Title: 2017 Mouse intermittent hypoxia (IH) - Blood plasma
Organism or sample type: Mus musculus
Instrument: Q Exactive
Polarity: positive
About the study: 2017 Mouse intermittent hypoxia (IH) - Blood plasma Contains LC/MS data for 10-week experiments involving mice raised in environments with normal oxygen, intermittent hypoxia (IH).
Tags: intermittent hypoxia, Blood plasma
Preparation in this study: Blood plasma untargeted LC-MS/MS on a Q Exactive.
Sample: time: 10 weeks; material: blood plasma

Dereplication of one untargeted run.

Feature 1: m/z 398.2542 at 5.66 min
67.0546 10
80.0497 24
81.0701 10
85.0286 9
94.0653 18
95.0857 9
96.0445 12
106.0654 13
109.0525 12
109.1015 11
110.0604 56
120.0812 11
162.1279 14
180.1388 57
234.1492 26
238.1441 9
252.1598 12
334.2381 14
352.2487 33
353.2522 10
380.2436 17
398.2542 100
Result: Ion formula C21H36NO6+; adduct and structure open.
Assigned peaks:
67.0546: C5H7+
80.0497: C5H6N+
81.0701: C6H9+
85.0286: C4H5O2+
94.0653: C6H8N+
95.0857: C7H11+
96.0445: C5H6NO+
106.0654: C7H8N+
109.0525: C6H7NO+•
109.1015: C8H13+
110.0604: C6H8NO+
120.0812: C8H10N+
162.1279: C11H16N+
180.1388: C11H18NO+
234.1492: C14H20NO2+
238.1441: C13H20NO3+
252.1598: C14H22NO3+
334.2381: C20H32NO3+ loss of CH2O2 + H2O
352.2487: C20H34NO4+ loss of CH2O2
380.2436: C21H34NO5+ loss of H2O
398.2542: C21H36NO6+ (precursor)

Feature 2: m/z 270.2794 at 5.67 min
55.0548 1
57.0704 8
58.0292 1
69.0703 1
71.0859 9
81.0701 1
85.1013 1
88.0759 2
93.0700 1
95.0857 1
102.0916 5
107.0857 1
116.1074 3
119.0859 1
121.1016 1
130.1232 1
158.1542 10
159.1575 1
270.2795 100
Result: Likely formula C17H35NO ([M+H]+, ion C17H36NO+).
Possible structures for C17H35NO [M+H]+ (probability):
28% N,N-bis(2-ethylhexyl)formamide, CCCCC(CC)CN(C=O)CC(CC)CCCC
6% N,N-dioctylformamide, CCCCCCCCN(C=O)CCCCCCCC
4% N-octylnonanamide, CCCCCCCCNC(=O)CCCCCCCC
62% something else
Assigned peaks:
55.0548: C4H7+
57.0704: C4H9+
58.0292: C2H4NO+
69.0703: C5H9+
71.0859: C5H11+
81.0701: C6H9+
85.1013: C6H13+
88.0759: C4H10NO+
93.0700: C7H9+
95.0857: C7H11+
102.0916: C5H12NO+
107.0857: C8H11+
116.1074: C6H14NO+
121.1016: C9H13+
130.1232: C7H16NO+
158.1542: C9H20NO+
270.2795: C17H36NO+ (precursor)

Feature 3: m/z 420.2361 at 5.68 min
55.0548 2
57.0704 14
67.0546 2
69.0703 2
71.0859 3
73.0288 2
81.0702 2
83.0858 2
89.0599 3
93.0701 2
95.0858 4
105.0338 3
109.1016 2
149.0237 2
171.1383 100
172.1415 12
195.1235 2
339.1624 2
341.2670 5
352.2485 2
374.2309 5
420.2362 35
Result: Ion formula C21H35NNaO6+; adduct and structure open. Another ion of the same compound would help confirm this.
Assigned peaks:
57.0704: C4H9+
171.1383: C10H19O2+
374.2309: C20H33NNaO4+ loss of CH2O2
420.2362: C21H35NNaO6+ (precursor)

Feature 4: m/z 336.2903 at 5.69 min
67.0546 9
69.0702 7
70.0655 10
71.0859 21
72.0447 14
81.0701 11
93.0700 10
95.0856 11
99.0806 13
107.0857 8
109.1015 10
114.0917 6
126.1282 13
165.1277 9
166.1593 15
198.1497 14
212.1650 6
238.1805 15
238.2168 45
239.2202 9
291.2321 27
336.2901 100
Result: Ion formula C21H38NO2+; adduct and structure open.
Assigned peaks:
67.0546: C5H7+
69.0702: C5H9+
70.0655: C4H8N+
71.0859: C5H11+
72.0447: C3H6NO+
81.0701: C6H9+
93.0700: C7H9+
95.0856: C7H11+
99.0806: C6H11O+
107.0857: C8H11+
109.1015: C8H13+
114.0917: C6H12NO+
126.1282: C8H16N+
165.1277: C11H17O+
166.1593: C11H20N+
198.1497: C11H20NO2+
212.1650: C12H22NO2+
238.1805: C14H24NO2+ loss of C7H14
238.2168: C15H28NO+ loss of C6H10O
291.2321: C19H31O2+ loss of C2H7N
336.2901: C21H38NO2+ (precursor)

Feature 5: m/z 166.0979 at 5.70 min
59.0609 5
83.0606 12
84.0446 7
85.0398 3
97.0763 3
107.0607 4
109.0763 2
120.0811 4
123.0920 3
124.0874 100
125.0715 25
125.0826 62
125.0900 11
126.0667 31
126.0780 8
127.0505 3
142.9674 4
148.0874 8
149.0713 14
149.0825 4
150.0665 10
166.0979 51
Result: Ion formula C8H12N3O+; adduct and structure open.
Assigned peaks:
59.0609: C2H7N2+
83.0606: C4H7N2+ loss of C4H5NO
84.0446: C4H6NO+ loss of C4H6N2
124.0874: C6H10N3+ loss of C2H2O
125.0715: C6H9N2O+ loss of C2H3N
126.0667: C5H8N3O+ loss of C3H4
148.0874: C8H10N3+ loss of H2O
149.0713: C8H9N2O+ loss of NH3
150.0665: C7H8N3O+ loss of CH4
166.0979: C8H12N3O+ (precursor)
